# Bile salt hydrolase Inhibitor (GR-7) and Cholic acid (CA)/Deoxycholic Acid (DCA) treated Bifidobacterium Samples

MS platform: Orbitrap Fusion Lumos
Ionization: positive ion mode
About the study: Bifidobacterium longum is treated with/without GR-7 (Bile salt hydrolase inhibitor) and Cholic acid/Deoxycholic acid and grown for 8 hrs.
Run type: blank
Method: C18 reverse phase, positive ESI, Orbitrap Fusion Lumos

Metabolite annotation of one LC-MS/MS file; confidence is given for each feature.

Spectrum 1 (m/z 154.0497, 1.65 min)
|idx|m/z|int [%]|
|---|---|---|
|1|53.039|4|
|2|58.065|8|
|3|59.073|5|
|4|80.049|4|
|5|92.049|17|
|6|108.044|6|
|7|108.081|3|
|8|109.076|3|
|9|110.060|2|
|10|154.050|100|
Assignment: Ion C7H8NO3+, likely [M+H]+ of C7H7NO3; structure open.
Peaks:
  154.050 precursor
  110.060 C6H8NO+ (loss of CO2)
  108.044 C6H6NO+ (loss of CH2O2)
  92.049 C6H6N+ (loss of CH2O3)
  80.049 C5H6N+ (loss of C2H2O3)
  53.039 C4H5+ (loss of C3H3NO3)

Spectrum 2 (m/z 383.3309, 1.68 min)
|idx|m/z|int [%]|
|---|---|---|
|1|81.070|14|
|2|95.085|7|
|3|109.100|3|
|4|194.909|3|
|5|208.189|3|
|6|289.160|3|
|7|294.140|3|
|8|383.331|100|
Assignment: Composition C27H43O+; not identified further.
Ranked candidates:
  3,5-cholestadien-7-one, CC(C)CCCC(C)C1CCC2C3C(=O)C=C4C=CCCC4(C)C3CCC12C as [M+H]+ 27%
  CC(C)CCCC(C)C1CCC2C3C(C=O)=C4C=CCCC4(C)C3CCC12C as [M+H]+ 13%
  7-Oxocholesterol, CC(C)CCCC(C)C1CCC2C3C(=O)C=C4CC(O)CCC4(C)C3CCC12C as [M+H-H2O]+ 7%
  other 53%
Peaks:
  383.331 precursor
  109.100 C8H13+
  95.085 C7H11+
  81.070 C6H9+

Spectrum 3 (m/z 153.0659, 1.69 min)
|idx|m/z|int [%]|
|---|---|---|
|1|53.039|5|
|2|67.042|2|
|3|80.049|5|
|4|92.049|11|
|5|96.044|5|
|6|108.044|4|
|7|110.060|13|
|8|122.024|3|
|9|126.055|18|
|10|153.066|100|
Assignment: [M+H]+ of C7H8N2O2: N1-Methyl-2-pyridone-5-carboxamide, Cn1cc(C(N)=O)ccc1=O, or an isomer much like it. Class: Pyridines and derivatives.
Ranked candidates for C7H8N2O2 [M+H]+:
  N1-Methyl-2-pyridone-5-carboxamide, Cn1cc(C(N)=O)ccc1=O 48%
  other 52%
Peaks:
  153.066 precursor
  126.055 C6H8NO2+ (loss of HCN)
  122.024 C6H4NO2+ (loss of CH5N)
  110.060 C6H8NO+ (loss of HNCO)
  108.044 C6H6NO+ (loss of CH3NO)
  96.044 C5H6NO+ (loss of C2H3NO)
  92.049 C6H6N+ (loss of CH3NO2)
  80.049 C5H6N+ (loss of C2H3NO2)
  53.039 C4H5+ (loss of C3H4N2O2)

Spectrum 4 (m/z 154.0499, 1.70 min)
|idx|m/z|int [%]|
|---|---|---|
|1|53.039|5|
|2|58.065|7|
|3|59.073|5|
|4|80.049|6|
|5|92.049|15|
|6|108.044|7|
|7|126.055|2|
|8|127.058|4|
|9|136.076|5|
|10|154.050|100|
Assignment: Ion C7H8NO3+, likely [M+H]+ of C7H7NO3; structure open.
Peaks:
  154.050 precursor
  126.055 C6H8NO2+ (loss of CO)
  108.044 C6H6NO+ (loss of CH2O2)
  92.049 C6H6N+ (loss of CH2O3)
  80.049 C5H6N+ (loss of C2H2O3)
  53.039 C4H5+ (loss of C3H3NO3)

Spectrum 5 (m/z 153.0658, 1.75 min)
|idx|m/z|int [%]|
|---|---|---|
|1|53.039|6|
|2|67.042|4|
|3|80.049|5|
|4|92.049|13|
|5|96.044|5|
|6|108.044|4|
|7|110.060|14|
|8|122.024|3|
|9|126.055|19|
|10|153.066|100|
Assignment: [M+H]+ of C7H8N2O2: N1-Methyl-2-pyridone-5-carboxamide, Cn1cc(C(N)=O)ccc1=O, or an isomer much like it.
Ranked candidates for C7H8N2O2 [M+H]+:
  N1-Methyl-2-pyridone-5-carboxamide, Cn1cc(C(N)=O)ccc1=O 48%
  other 52%
Peaks:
  153.066 precursor
  126.055 C6H8NO2+ (loss of HCN)
  122.024 C6H4NO2+ (loss of CH5N)
  110.060 C6H8NO+ (loss of HNCO)
  108.044 C6H6NO+ (loss of CH3NO)
  96.044 C5H6NO+ (loss of C2H3NO)
  92.049 C6H6N+ (loss of CH3NO2)
  80.049 C5H6N+ (loss of C2H3NO2)
  53.039 C4H5+ (loss of C3H4N2O2)

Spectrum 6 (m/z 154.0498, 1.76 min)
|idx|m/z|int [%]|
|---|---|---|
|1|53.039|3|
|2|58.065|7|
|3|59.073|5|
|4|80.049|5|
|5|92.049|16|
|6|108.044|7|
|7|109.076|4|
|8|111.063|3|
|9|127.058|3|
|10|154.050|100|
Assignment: Ion C7H8NO3+, likely [M+H]+ of C7H7NO3; structure open.
Peaks:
  154.050 precursor
  108.044 C6H6NO+ (loss of CH2O2)
  92.049 C6H6N+ (loss of CH2O3)
  80.049 C5H6N+ (loss of C2H2O3)
  53.039 C4H5+ (loss of C3H3NO3)

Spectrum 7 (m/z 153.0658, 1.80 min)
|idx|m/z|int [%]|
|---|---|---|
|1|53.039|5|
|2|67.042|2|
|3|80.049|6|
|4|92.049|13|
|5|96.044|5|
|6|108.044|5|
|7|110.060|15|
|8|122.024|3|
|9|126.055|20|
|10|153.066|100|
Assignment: [M+H]+ of C7H8N2O2: N1-Methyl-2-pyridone-5-carboxamide, Cn1cc(C(N)=O)ccc1=O, or an isomer much like it. Class: Pyridines and derivatives.
Ranked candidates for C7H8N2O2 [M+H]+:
  N1-Methyl-2-pyridone-5-carboxamide, Cn1cc(C(N)=O)ccc1=O 48%
  other 52%
Peaks:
  153.066 precursor
  126.055 C6H8NO2+ (loss of HCN)
  122.024 C6H4NO2+ (loss of CH5N)
  110.060 C6H8NO+ (loss of HNCO)
  108.044 C6H6NO+ (loss of CH3NO)
  96.044 C5H6NO+ (loss of C2H3NO)
  92.049 C6H6N+ (loss of CH3NO2)
  80.049 C5H6N+ (loss of C2H3NO2)
  53.039 C4H5+ (loss of C3H4N2O2)

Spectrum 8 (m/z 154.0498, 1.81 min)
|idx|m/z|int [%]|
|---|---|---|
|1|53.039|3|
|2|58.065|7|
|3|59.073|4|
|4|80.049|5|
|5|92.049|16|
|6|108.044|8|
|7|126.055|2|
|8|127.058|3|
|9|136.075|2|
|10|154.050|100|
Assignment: Ion C7H8NO3+, likely [M+H]+ of C7H7NO3; structure open.
Peaks:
  154.050 precursor
  126.055 C6H8NO2+ (loss of CO)
  108.044 C6H6NO+ (loss of CH2O2)
  92.049 C6H6N+ (loss of CH2O3)
  80.049 C5H6N+ (loss of C2H2O3)
  53.039 C4H5+ (loss of C3H3NO3)

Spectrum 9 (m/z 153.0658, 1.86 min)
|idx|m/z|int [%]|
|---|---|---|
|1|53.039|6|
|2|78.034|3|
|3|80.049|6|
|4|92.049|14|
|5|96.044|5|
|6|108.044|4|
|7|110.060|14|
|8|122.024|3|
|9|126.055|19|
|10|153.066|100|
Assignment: [M+H]+ of C7H8N2O2: N1-Methyl-2-pyridone-5-carboxamide, Cn1cc(C(N)=O)ccc1=O, or an isomer much like it. Class: Pyridines and derivatives.
Ranked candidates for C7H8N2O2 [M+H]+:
  N1-Methyl-2-pyridone-5-carboxamide, Cn1cc(C(N)=O)ccc1=O 48%
  other 52%
Peaks:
  153.066 precursor
  126.055 C6H8NO2+ (loss of HCN)
  122.024 C6H4NO2+ (loss of CH5N)
  110.060 C6H8NO+ (loss of HNCO)
  108.044 C6H6NO+ (loss of CH3NO)
  96.044 C5H6NO+ (loss of C2H3NO)
  92.049 C6H6N+ (loss of CH3NO2)
  80.049 C5H6N+ (loss of C2H3NO2)
  78.034 C5H4N+ (loss of C2H5NO2)
  53.039 C4H5+ (loss of C3H4N2O2)

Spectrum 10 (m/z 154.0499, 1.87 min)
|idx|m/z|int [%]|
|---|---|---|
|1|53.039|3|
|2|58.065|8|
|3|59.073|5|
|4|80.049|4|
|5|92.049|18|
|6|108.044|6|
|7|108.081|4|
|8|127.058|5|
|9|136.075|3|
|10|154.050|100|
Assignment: Ion C7H8NO3+, likely [M+H]+ of C7H7NO3; structure open.
Peaks:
  154.050 precursor
  108.044 C6H6NO+ (loss of CH2O2)
  92.049 C6H6N+ (loss of CH2O3)
  80.049 C5H6N+ (loss of C2H2O3)
  53.039 C4H5+ (loss of C3H3NO3)

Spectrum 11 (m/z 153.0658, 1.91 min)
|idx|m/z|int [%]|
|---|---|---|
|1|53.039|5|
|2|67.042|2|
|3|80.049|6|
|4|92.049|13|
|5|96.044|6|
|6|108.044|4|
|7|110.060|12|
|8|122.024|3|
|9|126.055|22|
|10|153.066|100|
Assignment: [M+H]+ of C7H8N2O2: N1-Methyl-2-pyridone-5-carboxamide, Cn1cc(C(N)=O)ccc1=O, or an isomer much like it. Class: Pyridines and derivatives.
Ranked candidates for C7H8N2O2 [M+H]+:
  N1-Methyl-2-pyridone-5-carboxamide, Cn1cc(C(N)=O)ccc1=O 48%
  other 52%
Peaks:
  153.066 precursor
  126.055 C6H8NO2+ (loss of HCN)
  122.024 C6H4NO2+ (loss of CH5N)
  110.060 C6H8NO+ (loss of HNCO)
  108.044 C6H6NO+ (loss of CH3NO)
  96.044 C5H6NO+ (loss of C2H3NO)
  92.049 C6H6N+ (loss of CH3NO2)
  80.049 C5H6N+ (loss of C2H3NO2)
  53.039 C4H5+ (loss of C3H4N2O2)

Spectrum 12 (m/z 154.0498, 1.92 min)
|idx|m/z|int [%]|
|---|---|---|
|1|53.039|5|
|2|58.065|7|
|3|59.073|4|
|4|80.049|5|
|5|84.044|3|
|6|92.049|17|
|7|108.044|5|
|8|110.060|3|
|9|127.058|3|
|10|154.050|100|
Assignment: Ion C7H8NO3+, likely [M+H]+ of C7H7NO3; structure open.
Peaks:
  154.050 precursor
  110.060 C6H8NO+ (loss of CO2)
  108.044 C6H6NO+ (loss of CH2O2)
  92.049 C6H6N+ (loss of CH2O3)
  84.044 C4H6NO+ (loss of C3H2O2)
  80.049 C5H6N+ (loss of C2H2O3)
  53.039 C4H5+ (loss of C3H3NO3)

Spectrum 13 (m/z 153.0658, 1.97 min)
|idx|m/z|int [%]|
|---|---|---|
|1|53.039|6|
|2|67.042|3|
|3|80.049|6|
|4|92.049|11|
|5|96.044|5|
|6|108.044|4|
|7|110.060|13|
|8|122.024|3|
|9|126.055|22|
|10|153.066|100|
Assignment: [M+H]+ of C7H8N2O2: N1-Methyl-2-pyridone-5-carboxamide, Cn1cc(C(N)=O)ccc1=O, or an isomer much like it. Class: Pyridines and derivatives.
Ranked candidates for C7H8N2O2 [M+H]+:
  N1-Methyl-2-pyridone-5-carboxamide, Cn1cc(C(N)=O)ccc1=O 48%
  other 52%
Peaks:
  153.066 precursor
  126.055 C6H8NO2+ (loss of HCN)
  122.024 C6H4NO2+ (loss of CH5N)
  110.060 C6H8NO+ (loss of HNCO)
  108.044 C6H6NO+ (loss of CH3NO)
  96.044 C5H6NO+ (loss of C2H3NO)
  92.049 C6H6N+ (loss of CH3NO2)
  80.049 C5H6N+ (loss of C2H3NO2)
  53.039 C4H5+ (loss of C3H4N2O2)

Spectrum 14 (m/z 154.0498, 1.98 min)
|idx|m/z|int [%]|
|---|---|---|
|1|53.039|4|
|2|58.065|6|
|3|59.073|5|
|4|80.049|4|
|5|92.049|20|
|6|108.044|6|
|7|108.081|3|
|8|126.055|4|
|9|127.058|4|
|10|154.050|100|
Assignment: Ion C7H8NO3+, likely [M+H]+ of C7H7NO3; structure open.
Peaks:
  154.050 precursor
  126.055 C6H8NO2+ (loss of CO)
  108.044 C6H6NO+ (loss of CH2O2)
  92.049 C6H6N+ (loss of CH2O3)
  80.049 C5H6N+ (loss of C2H2O3)
  53.039 C4H5+ (loss of C3H3NO3)

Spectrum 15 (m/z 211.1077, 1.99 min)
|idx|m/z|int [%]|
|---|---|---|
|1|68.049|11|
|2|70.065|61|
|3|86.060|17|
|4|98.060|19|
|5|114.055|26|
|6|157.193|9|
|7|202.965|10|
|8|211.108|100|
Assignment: Ion C10H15N2O3+, likely [M+H]+ of C10H14N2O3; structure open. Class: Carboxylic acids and derivatives.
Ranked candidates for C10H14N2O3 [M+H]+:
  Cyclic-Pro-hyp, O=C1C2CC(O)CN2C(=O)C2CCCN12 35%
  other 65%
Peaks:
  211.108 precursor
  114.055 C5H8NO2+ (loss of C5H7NO)
  98.060 C5H8NO+ (loss of C5H7NO2)
  86.060 C4H8NO+ (loss of C6H7NO2)
  70.065 C4H8N+ (loss of C6H7NO3)
  68.049 C4H6N+ (loss of C6H9NO3)

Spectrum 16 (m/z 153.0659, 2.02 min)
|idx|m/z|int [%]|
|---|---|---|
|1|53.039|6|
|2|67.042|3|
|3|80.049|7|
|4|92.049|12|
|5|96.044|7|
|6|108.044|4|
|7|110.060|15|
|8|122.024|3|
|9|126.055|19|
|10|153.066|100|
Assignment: [M+H]+ of C7H8N2O2: N1-Methyl-2-pyridone-5-carboxamide, Cn1cc(C(N)=O)ccc1=O, or an isomer much like it. Class: Pyridines and derivatives.
Ranked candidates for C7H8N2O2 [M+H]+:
  N1-Methyl-2-pyridone-5-carboxamide, Cn1cc(C(N)=O)ccc1=O 48%
  other 52%
Peaks:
  153.066 precursor
  126.055 C6H8NO2+ (loss of HCN)
  122.024 C6H4NO2+ (loss of CH5N)
  110.060 C6H8NO+ (loss of HNCO)
  108.044 C6H6NO+ (loss of CH3NO)
  96.044 C5H6NO+ (loss of C2H3NO)
  92.049 C6H6N+ (loss of CH3NO2)
  80.049 C5H6N+ (loss of C2H3NO2)
  53.039 C4H5+ (loss of C3H4N2O2)

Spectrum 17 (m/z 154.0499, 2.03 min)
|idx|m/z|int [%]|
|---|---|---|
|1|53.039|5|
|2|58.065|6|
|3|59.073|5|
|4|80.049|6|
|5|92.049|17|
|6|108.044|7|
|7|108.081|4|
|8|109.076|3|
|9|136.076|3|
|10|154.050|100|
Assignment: Ion C7H8NO3+, likely [M+H]+ of C7H7NO3; structure open.
Peaks:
  154.050 precursor
  108.044 C6H6NO+ (loss of CH2O2)
  92.049 C6H6N+ (loss of CH2O3)
  80.049 C5H6N+ (loss of C2H2O3)
  53.039 C4H5+ (loss of C3H3NO3)

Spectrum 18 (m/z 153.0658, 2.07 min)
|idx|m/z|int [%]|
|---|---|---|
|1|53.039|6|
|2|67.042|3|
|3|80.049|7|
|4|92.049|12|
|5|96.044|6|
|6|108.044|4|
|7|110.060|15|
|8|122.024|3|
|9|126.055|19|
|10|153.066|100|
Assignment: [M+H]+ of C7H8N2O2: N1-Methyl-2-pyridone-5-carboxamide, Cn1cc(C(N)=O)ccc1=O, or an isomer much like it. Class: Pyridines and derivatives.
Ranked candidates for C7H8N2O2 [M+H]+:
  N1-Methyl-2-pyridone-5-carboxamide, Cn1cc(C(N)=O)ccc1=O 48%
  other 52%
Peaks:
  153.066 precursor
  126.055 C6H8NO2+ (loss of HCN)
  122.024 C6H4NO2+ (loss of CH5N)
  110.060 C6H8NO+ (loss of HNCO)
  108.044 C6H6NO+ (loss of CH3NO)
  96.044 C5H6NO+ (loss of C2H3NO)
  92.049 C6H6N+ (loss of CH3NO2)
  80.049 C5H6N+ (loss of C2H3NO2)
  53.039 C4H5+ (loss of C3H4N2O2)

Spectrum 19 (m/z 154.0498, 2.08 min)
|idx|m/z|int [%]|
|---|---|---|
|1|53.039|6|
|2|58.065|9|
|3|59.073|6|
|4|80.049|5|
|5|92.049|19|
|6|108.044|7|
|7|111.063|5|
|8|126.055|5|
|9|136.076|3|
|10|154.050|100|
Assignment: Ion C7H8NO3+, likely [M+H]+ of C7H7NO3; structure open.
Peaks:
  154.050 precursor
  126.055 C6H8NO2+ (loss of CO)
  108.044 C6H6NO+ (loss of CH2O2)
  92.049 C6H6N+ (loss of CH2O3)
  80.049 C5H6N+ (loss of C2H2O3)
  53.039 C4H5+ (loss of C3H3NO3)

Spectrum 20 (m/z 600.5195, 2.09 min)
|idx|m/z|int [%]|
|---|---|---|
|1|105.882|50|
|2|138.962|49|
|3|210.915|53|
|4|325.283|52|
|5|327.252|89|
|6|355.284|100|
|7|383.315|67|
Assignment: Ion C35H70NO6+, likely [M+NH4]+ of C35H66O6; structure open. Class: Glycerolipids.
Peaks:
  383.315 C23H43O4+
  355.284 C21H39O4+
  327.252 C19H35O4+

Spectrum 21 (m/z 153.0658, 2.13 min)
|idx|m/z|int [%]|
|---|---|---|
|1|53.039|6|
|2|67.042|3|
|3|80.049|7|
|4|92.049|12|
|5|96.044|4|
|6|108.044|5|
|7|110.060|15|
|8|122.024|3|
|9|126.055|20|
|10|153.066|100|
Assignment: [M+H]+ of C7H8N2O2: N1-Methyl-2-pyridone-5-carboxamide, Cn1cc(C(N)=O)ccc1=O, or an isomer much like it.
Ranked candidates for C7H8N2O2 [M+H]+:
  N1-Methyl-2-pyridone-5-carboxamide, Cn1cc(C(N)=O)ccc1=O 48%
  other 52%
Peaks:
  153.066 precursor
  126.055 C6H8NO2+ (loss of HCN)
  122.024 C6H4NO2+ (loss of CH5N)
  110.060 C6H8NO+ (loss of HNCO)
  108.044 C6H6NO+ (loss of CH3NO)
  96.044 C5H6NO+ (loss of C2H3NO)
  92.049 C6H6N+ (loss of CH3NO2)
  80.049 C5H6N+ (loss of C2H3NO2)
  53.039 C4H5+ (loss of C3H4N2O2)

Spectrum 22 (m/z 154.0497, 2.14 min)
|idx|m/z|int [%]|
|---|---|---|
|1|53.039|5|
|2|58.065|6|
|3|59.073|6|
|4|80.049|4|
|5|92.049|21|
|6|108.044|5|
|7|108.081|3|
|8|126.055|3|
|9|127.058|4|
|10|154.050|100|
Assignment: Ion C7H8NO3+, likely [M+H]+ of C7H7NO3; structure open.
Peaks:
  154.050 precursor
  126.055 C6H8NO2+ (loss of CO)
  108.044 C6H6NO+ (loss of CH2O2)
  92.049 C6H6N+ (loss of CH2O3)
  80.049 C5H6N+ (loss of C2H2O3)
  53.039 C4H5+ (loss of C3H3NO3)

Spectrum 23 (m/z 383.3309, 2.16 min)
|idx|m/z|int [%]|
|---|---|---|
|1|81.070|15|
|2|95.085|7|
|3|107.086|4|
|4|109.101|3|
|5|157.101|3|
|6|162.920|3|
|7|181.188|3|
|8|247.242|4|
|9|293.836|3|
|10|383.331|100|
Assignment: Composition C27H43O+; not identified further. Class: Steroids and steroid derivatives.
Peaks:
  383.331 precursor
  247.242 C18H31+ (loss of C9H12O)
  157.101 C12H13+
  109.101 C8H13+
  107.086 C8H11+
  95.085 C7H11+
  81.070 C6H9+

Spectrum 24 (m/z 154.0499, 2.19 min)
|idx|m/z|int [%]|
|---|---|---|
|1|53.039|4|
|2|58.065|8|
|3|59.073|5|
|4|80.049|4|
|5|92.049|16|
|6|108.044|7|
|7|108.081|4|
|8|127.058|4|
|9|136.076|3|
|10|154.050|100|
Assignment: Ion C7H8NO3+, likely [M+H]+ of C7H7NO3; structure open.
Peaks:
  154.050 precursor
  108.044 C6H6NO+ (loss of CH2O2)
  92.049 C6H6N+ (loss of CH2O3)
  80.049 C5H6N+ (loss of C2H2O3)
  53.039 C4H5+ (loss of C3H3NO3)

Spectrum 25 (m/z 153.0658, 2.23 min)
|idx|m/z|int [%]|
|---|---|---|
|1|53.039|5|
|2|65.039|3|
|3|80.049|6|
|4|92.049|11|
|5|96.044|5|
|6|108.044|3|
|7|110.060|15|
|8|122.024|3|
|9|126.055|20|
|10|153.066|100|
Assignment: [M+H]+ of C7H8N2O2: N1-Methyl-2-pyridone-5-carboxamide, Cn1cc(C(N)=O)ccc1=O, or an isomer much like it. Class: Pyridines and derivatives.
Ranked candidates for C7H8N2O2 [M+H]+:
  N1-Methyl-2-pyridone-5-carboxamide, Cn1cc(C(N)=O)ccc1=O 48%
  other 52%
Peaks:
  153.066 precursor
  126.055 C6H8NO2+ (loss of HCN)
  122.024 C6H4NO2+ (loss of CH5N)
  110.060 C6H8NO+ (loss of HNCO)
  108.044 C6H6NO+ (loss of CH3NO)
  96.044 C5H6NO+ (loss of C2H3NO)
  92.049 C6H6N+ (loss of CH3NO2)
  80.049 C5H6N+ (loss of C2H3NO2)
  65.039 C5H5+ (loss of C2H4N2O2)
  53.039 C4H5+ (loss of C3H4N2O2)

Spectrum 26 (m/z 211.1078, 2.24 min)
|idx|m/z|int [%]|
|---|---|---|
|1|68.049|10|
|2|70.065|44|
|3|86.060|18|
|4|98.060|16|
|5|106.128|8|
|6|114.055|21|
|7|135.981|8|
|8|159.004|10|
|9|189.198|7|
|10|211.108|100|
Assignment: Ion C10H15N2O3+, likely [M+H]+ of C10H14N2O3; structure open.
Ranked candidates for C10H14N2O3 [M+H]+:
  Cyclic-Pro-hyp, O=C1C2CC(O)CN2C(=O)C2CCCN12 35%
  other 65%
Peaks:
  211.108 precursor
  114.055 C5H8NO2+ (loss of C5H7NO)
  98.060 C5H8NO+ (loss of C5H7NO2)
  86.060 C4H8NO+ (loss of C6H7NO2)
  70.065 C4H8N+ (loss of C6H7NO3)
  68.049 C4H6N+ (loss of C6H9NO3)

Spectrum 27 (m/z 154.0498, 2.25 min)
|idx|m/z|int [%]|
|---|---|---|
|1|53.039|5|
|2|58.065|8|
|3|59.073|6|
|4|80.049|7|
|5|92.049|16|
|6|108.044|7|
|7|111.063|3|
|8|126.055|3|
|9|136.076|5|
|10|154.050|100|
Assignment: Ion C7H8NO3+, likely [M+H]+ of C7H7NO3; structure open.
Peaks:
  154.050 precursor
  126.055 C6H8NO2+ (loss of CO)
  108.044 C6H6NO+ (loss of CH2O2)
  92.049 C6H6N+ (loss of CH2O3)
  80.049 C5H6N+ (loss of C2H2O3)
  53.039 C4H5+ (loss of C3H3NO3)

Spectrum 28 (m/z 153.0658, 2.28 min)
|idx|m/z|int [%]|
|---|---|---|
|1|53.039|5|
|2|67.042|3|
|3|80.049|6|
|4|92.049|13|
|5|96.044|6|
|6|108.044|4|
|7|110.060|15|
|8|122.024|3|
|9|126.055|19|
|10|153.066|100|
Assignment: [M+H]+ of C7H8N2O2: N1-Methyl-2-pyridone-5-carboxamide, Cn1cc(C(N)=O)ccc1=O, or an isomer much like it. Class: Pyridines and derivatives.
Ranked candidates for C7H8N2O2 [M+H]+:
  N1-Methyl-2-pyridone-5-carboxamide, Cn1cc(C(N)=O)ccc1=O 48%
  other 52%
Peaks:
  153.066 precursor
  126.055 C6H8NO2+ (loss of HCN)
  122.024 C6H4NO2+ (loss of CH5N)
  110.060 C6H8NO+ (loss of HNCO)
  108.044 C6H6NO+ (loss of CH3NO)
  96.044 C5H6NO+ (loss of C2H3NO)
  92.049 C6H6N+ (loss of CH3NO2)
  80.049 C5H6N+ (loss of C2H3NO2)
  53.039 C4H5+ (loss of C3H4N2O2)

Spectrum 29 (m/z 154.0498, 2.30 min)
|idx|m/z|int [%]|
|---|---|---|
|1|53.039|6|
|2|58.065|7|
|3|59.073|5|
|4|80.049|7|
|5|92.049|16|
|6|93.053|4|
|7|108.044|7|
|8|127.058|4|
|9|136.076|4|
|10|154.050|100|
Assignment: Ion C7H8NO3+, likely [M+H]+ of C7H7NO3; structure open.
Peaks:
  154.050 precursor
  108.044 C6H6NO+ (loss of CH2O2)
  92.049 C6H6N+ (loss of CH2O3)
  80.049 C5H6N+ (loss of C2H2O3)
  53.039 C4H5+ (loss of C3H3NO3)

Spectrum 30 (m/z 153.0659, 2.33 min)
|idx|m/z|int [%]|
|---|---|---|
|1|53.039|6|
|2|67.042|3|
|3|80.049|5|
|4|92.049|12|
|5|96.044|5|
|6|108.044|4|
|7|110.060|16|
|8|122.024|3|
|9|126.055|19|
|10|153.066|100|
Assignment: [M+H]+ of C7H8N2O2: N1-Methyl-2-pyridone-5-carboxamide, Cn1cc(C(N)=O)ccc1=O, or an isomer much like it. Class: Pyridines and derivatives.
Ranked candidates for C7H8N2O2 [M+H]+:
  N1-Methyl-2-pyridone-5-carboxamide, Cn1cc(C(N)=O)ccc1=O 48%
  other 52%
Peaks:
  153.066 precursor
  126.055 C6H8NO2+ (loss of HCN)
  122.024 C6H4NO2+ (loss of CH5N)
  110.060 C6H8NO+ (loss of HNCO)
  108.044 C6H6NO+ (loss of CH3NO)
  96.044 C5H6NO+ (loss of C2H3NO)
  92.049 C6H6N+ (loss of CH3NO2)
  80.049 C5H6N+ (loss of C2H3NO2)
  53.039 C4H5+ (loss of C3H4N2O2)
